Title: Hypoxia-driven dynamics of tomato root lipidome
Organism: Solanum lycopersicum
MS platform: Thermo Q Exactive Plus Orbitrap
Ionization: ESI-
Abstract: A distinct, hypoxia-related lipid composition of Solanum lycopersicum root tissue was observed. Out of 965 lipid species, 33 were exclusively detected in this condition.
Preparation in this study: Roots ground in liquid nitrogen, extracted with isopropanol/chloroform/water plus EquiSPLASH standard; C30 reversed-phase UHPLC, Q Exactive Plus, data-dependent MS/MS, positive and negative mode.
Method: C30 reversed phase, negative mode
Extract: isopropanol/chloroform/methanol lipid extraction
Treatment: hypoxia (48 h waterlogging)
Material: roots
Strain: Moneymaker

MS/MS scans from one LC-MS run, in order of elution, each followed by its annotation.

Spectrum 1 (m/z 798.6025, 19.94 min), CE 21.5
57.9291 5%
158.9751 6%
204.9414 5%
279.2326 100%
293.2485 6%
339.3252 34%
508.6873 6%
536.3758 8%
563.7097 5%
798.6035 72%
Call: Fragments: 293.2485 C19H33O2-, 279.2326 C18H31O2-. Likely formula C45H86NO8P ([M-H]-, ion C45H85NO8P-). Confidence 0.96.

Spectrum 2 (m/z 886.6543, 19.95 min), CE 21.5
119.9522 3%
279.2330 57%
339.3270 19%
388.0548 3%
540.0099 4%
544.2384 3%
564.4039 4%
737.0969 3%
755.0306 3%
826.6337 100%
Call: Peaks explained: 826.6337 C47H89NO8P-, 279.2330 C18H31O2-. Level 3: PC 18:2_22:0 | C48H92NO8P | [M+HCOO]-. Double-bond positions are not determined.

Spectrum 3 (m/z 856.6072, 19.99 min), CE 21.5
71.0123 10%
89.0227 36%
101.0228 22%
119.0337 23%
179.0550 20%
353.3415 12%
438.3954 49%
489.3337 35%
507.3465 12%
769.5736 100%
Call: Fragments: 769.5736 C44H82O8P-, 507.3465 C26H52O7P-, 489.3337 C26H50O6P-, 438.3954 C27H52NO3-, 353.3415 C23H45O2-. Composition C47H87NO10P-; not identified further. Confidence 0.98.

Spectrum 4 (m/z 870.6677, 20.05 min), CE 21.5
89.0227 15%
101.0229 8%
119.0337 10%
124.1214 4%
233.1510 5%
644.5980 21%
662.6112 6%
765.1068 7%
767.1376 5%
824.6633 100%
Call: Assigned ions: 824.6633 C48H90NO9-, 644.5980 C42H78NO3-. Composition C49H92NO11-; not identified further. Confidence 1.00.

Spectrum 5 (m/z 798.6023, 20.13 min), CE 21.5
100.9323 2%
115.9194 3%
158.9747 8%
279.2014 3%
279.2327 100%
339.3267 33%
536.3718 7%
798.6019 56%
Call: Main product ions: 536.3718 C27H55NO7P-, 339.3267 C22H43O2-, 279.2327 C18H31O2-. Composition C45H85NO8P-; not identified further. Class: Glycerophospholipids. Confidence 1.00.

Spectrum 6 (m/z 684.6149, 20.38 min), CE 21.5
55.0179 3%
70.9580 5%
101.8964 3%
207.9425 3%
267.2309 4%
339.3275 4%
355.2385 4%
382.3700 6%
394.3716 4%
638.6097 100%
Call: Peaks explained: 638.6097 C40H80NO4-, 382.3700 C24H48NO2-. Composition C41H82NO6-; not identified further. Class: Sphingolipids. Confidence 1.00.

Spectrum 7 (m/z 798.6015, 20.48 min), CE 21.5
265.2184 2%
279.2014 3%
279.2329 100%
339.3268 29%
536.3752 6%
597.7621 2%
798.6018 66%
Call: Peaks explained: 339.3268 C22H43O2-, 279.2329 C18H31O2-. Likely formula C45H86NO8P ([M-H]-, ion C45H85NO8P-). Confidence 0.97.

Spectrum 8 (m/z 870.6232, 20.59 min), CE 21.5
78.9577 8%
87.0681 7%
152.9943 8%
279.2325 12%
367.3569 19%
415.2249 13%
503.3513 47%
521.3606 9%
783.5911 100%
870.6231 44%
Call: Fragments: 783.5911 C45H84O8P-, 503.3513 C27H52O6P-, 415.2249 C21H36O6P-, 279.2325 C18H31O2-. Likely formula C48H90NO10P ([M-H]-, ion C48H89NO10P-). Confidence 0.99.

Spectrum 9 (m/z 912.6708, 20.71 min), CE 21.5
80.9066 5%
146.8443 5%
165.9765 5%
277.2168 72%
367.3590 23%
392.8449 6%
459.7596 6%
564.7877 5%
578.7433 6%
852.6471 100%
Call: Peaks explained: 852.6471 C49H91NO8P-, 367.3590 C24H47O2-, 277.2168 C18H29O2-. [M+HCOO]- of PC 18:3_24:0, C50H94NO8P (rule-based lipid annotation).

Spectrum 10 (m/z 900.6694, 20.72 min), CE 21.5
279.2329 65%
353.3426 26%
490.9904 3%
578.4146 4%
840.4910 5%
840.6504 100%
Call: Main product ions: 840.6504 C48H91NO8P-, 353.3426 C23H45O2-, 279.2329 C18H31O2-. Fragments are those of a phosphatidylcholine. Mass fits PC 18:2_23:0, C49H94NO8P, as [M+HCOO]-.

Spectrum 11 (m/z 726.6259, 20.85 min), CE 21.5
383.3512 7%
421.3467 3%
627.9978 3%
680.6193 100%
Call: Composition C43H84NO7-; not identified further. Confidence 0.98.

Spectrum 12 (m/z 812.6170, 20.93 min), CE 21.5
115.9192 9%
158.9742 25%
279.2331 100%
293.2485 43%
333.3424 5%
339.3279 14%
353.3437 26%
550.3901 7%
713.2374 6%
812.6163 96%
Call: Main product ions: 293.2485 C19H33O2-, 279.2331 C18H31O2-. Likely formula C46H88NO8P ([M-H]-, ion C46H87NO8P-). Confidence 0.96.

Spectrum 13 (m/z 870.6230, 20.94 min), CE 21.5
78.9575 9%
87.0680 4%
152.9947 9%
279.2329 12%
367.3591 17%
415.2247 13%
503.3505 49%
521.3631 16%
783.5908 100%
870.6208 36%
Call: Fragment formulas: 783.5908 C45H84O8P-, 503.3505 C27H52O6P-. Likely formula C48H90NO10P ([M-H]-, ion C48H89NO10P-). Confidence 0.99.

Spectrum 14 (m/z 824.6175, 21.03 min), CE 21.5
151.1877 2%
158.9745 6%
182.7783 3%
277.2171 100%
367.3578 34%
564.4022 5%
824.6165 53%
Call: Peaks explained: 367.3578 C24H47O2-, 277.2171 C18H29O2-. Likely formula C47H88NO8P ([M-H]-, ion C47H87NO8P-). Class: Glycerophospholipids. Confidence 1.00.

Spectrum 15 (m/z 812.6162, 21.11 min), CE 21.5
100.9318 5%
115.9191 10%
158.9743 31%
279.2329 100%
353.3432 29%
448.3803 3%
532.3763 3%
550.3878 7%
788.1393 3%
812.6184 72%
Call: Main product ions: 550.3878 C28H57NO7P-, 353.3432 C23H45O2-, 279.2329 C18H31O2-. Composition C46H87NO8P-; not identified further. Confidence 1.00.

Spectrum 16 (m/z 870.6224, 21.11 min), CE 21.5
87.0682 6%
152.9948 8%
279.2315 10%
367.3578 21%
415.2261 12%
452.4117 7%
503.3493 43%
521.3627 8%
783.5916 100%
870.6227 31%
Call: Fragments: 783.5916 C45H84O8P-, 521.3627 C27H54O7P-, 503.3493 C27H52O6P-, 452.4117 C28H54NO3-, 415.2261 C21H36O6P-, 367.3578 C24H47O2-. PS 18:2_24:0, C48H90NO10P, [M-H]-; phosphatidylserine by its class-specific fragments.

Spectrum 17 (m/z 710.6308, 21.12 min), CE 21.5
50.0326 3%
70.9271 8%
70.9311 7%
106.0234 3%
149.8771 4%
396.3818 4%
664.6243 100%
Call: Composition C43H84NO6-; not identified further. Confidence 0.96.

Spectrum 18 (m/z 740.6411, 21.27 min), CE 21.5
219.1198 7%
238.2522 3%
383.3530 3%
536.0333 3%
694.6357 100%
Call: Composition C44H86NO7-; not identified further. Confidence 0.96.

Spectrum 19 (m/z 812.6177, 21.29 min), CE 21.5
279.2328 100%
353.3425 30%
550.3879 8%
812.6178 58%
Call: Peaks explained: 550.3879 C28H57NO7P-, 353.3425 C23H45O2-, 279.2328 C18H31O2-. Lipid: PE 18:2_23:0 (C46H88NO8P, [M-H]-).

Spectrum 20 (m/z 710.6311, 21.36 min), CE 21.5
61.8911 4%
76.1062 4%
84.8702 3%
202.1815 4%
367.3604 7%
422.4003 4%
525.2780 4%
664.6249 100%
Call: Fragments: 664.6249 C42H82NO4-, 422.4003 C27H52NO2-. Composition C43H84NO6-; not identified further. Confidence 1.00.

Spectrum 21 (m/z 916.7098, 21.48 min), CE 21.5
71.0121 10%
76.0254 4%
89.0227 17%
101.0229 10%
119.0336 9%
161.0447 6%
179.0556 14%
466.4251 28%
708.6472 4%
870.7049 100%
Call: Fragments: 870.7049 C50H96NO10-, 466.4251 C29H56NO3-, 179.0556 C6H11O6-. Composition C51H98NO12-; not identified further. Class: Sphingolipids. Confidence 0.98.

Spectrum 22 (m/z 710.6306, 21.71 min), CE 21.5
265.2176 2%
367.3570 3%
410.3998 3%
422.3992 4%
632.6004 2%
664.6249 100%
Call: Composition C43H84NO6-; not identified further. Confidence 1.00.

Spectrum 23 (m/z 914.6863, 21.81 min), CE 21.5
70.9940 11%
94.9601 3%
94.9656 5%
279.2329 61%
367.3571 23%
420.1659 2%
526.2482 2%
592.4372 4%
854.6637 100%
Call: Fragment formulas: 854.6637 C49H93NO8P-, 367.3571 C24H47O2-, 279.2329 C18H31O2-. Level 3: PC 18:2_24:0 | C50H96NO8P | [M+HCOO]-. Chain lengths come from the fragments; sn-positions and double-bond positions are open.

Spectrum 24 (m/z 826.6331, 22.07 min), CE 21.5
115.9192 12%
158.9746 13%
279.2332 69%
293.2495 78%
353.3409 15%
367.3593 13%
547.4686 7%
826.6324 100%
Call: Composition C47H89NO8P-; not identified further. Confidence 0.97.

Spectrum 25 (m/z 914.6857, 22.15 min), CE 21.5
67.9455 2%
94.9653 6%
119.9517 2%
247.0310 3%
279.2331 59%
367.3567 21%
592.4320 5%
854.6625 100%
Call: Fragments: 854.6625 C49H93NO8P-, 279.2331 C18H31O2-. Head-group and chain ions give phosphatidylcholine: PC 18:2_24:0, C50H96NO8P, [M+HCOO]-.

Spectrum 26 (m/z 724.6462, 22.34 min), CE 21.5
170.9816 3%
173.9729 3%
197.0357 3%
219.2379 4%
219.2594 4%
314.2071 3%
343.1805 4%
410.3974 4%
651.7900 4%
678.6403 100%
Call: Composition C44H86NO6-; not identified further. Confidence 1.00.

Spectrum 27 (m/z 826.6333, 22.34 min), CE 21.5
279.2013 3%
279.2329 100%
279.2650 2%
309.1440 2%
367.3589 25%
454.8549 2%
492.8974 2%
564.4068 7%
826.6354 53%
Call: Fragments: 367.3589 C24H47O2-, 279.2329 C18H31O2-. Likely formula C47H90NO8P ([M-H]-, ion C47H89NO8P-). Confidence 0.97.

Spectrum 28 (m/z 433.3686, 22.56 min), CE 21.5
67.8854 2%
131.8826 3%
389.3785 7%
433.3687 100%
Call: Composition C28H49O3-; not identified further. Confidence 0.92.

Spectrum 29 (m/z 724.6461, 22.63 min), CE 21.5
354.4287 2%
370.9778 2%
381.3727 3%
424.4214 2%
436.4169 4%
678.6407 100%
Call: Peaks explained: 678.6407 C43H84NO4-, 436.4169 C28H54NO2-. Composition C44H86NO6-; not identified further. Confidence 1.00.

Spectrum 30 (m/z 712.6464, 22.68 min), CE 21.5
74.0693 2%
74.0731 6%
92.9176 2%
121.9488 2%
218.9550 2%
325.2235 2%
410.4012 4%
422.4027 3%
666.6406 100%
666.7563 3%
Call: Composition C43H86NO6-; not identified further. Confidence 1.00.

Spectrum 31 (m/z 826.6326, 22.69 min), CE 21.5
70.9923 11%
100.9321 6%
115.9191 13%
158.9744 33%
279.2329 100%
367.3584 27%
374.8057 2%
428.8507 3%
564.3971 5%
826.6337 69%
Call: Peaks explained: 367.3584 C24H47O2-, 279.2329 C18H31O2-. Composition C47H89NO8P-; not identified further. Confidence 0.99.

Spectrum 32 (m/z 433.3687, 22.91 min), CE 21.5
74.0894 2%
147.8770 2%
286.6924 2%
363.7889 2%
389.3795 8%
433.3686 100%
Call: Composition C28H49O3-; not identified further. Confidence 0.91.

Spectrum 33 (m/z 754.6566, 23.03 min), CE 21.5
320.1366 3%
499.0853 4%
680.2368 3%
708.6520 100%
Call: Composition C45H88NO7-; not identified further. Confidence 0.93.

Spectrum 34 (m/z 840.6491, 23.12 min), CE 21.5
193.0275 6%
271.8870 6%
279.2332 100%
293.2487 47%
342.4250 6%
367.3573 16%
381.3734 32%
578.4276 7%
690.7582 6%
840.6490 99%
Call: Likely formula C48H92NO8P ([M-H]-, ion C48H91NO8P-). Confidence 0.97.

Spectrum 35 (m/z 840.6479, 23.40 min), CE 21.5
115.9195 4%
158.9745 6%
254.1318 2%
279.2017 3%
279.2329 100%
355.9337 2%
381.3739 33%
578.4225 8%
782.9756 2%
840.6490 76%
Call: Likely formula C48H92NO8P ([M-H]-, ion C48H91NO8P-). Confidence 1.00.

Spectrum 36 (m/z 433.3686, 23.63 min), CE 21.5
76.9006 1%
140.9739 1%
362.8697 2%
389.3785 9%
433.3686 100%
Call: Composition C28H49O3-; not identified further. Confidence 0.92.

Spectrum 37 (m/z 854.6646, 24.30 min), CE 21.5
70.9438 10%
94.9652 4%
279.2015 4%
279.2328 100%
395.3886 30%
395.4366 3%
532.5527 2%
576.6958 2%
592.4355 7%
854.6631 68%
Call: Assigned ions: 592.4355 C31H63NO7P-, 395.3886 C26H51O2-, 279.2328 C18H31O2-. Likely formula C49H94NO8P ([M-H]-, ion C49H93NO8P-). Confidence 0.99.

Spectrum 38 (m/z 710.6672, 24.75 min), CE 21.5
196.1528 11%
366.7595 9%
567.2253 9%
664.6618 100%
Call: Composition C44H88NO5-; not identified further. Confidence 0.99.
